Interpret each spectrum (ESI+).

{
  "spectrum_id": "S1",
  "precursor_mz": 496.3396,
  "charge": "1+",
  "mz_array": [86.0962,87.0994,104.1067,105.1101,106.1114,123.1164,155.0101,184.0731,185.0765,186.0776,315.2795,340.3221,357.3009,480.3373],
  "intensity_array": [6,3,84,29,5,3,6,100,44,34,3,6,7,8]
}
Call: lysophosphatidylcholine; LPC 16:0; C24H50NO7P; [M+H]+. The spectrum gives chain length, not branching or attachment site. RT 16.5 min.
Peak assignments: 184.0731 C5H15NO4P+; 155.0101 C3H8O5P+; 104.1067 C5H14NO+; 86.0962 C5H12N+

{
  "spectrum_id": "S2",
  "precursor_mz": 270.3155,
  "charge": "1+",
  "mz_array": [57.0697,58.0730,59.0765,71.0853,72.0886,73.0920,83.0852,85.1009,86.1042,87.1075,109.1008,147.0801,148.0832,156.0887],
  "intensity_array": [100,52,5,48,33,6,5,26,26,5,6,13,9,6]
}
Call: Composition C18H40N+; not identified further. Class: Organonitrogen compounds. Estimated probability 1.00. RT 16.5 min.
Peak assignments: 85.1009 C6H13+; 83.0852 C6H11+; 71.0853 C5H11+; 57.0697 C4H9+

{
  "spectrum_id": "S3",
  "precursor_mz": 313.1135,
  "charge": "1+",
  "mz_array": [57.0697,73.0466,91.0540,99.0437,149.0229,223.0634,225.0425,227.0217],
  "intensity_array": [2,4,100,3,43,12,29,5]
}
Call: No annotation. RT 16.5 min.

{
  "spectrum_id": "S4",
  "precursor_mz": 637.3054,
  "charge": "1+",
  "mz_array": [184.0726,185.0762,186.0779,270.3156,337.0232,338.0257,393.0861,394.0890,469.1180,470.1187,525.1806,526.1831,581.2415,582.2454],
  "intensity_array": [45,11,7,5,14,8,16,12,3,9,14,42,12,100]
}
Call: Not annotated. RT 16.5 min.

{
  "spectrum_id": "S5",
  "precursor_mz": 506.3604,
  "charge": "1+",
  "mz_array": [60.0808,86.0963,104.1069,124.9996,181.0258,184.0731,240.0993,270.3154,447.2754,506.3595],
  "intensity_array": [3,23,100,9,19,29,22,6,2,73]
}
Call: [M+H]+ of LPC O-18:2, C26H52NO6P. Estimated probability 0.93. RT 16.5 min.
Peak assignments: 506.3595 C26H53NO6P+ (precursor); 270.3154 C18H40N+; 240.0993 C8H19NO5P+; 184.0731 C5H15NO4P+; 181.0258 C5H10O5P+; 124.9996 C2H6O4P+; 104.1069 C5H14NO+; 86.0963 C5H12N+

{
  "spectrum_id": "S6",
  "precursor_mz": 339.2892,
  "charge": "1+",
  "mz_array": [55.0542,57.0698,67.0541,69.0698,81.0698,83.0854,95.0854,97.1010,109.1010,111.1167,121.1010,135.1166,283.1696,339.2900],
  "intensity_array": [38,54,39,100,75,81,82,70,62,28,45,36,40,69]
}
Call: Composition C21H39O3+; not identified further. Class: Glycerolipids. Estimated probability 1.00. RT 16.5 min.
Peak assignments: 339.2900 C21H39O3+ (precursor); 135.1166 C10H15+; 121.1010 C9H13+; 111.1167 C8H15+; 109.1010 C8H13+; 97.1010 C7H13+; 95.0854 C7H11+; 83.0854 C6H11+; 81.0698 C6H9+; 69.0698 C5H9+; 67.0541 C5H7+; 57.0698 C4H9+; 55.0542 C4H7+

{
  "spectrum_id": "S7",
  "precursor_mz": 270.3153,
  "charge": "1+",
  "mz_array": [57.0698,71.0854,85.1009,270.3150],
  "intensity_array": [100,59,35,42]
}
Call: Composition C18H40N+; not identified further. Class: Organonitrogen compounds. Estimated probability 1.00. RT 16.5 min.
Peak assignments: 270.3150 C18H40N+ (precursor); 85.1009 C6H13+; 71.0854 C5H11+; 57.0698 C4H9+

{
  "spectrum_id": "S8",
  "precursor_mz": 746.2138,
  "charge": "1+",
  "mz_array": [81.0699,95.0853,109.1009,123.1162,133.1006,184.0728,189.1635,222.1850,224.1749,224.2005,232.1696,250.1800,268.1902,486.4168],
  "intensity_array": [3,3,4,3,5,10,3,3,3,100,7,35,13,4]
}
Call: Not annotated. RT 16.5 min.

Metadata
Source: Homo sapiens
Instrument: Orbitrap Eclipse
This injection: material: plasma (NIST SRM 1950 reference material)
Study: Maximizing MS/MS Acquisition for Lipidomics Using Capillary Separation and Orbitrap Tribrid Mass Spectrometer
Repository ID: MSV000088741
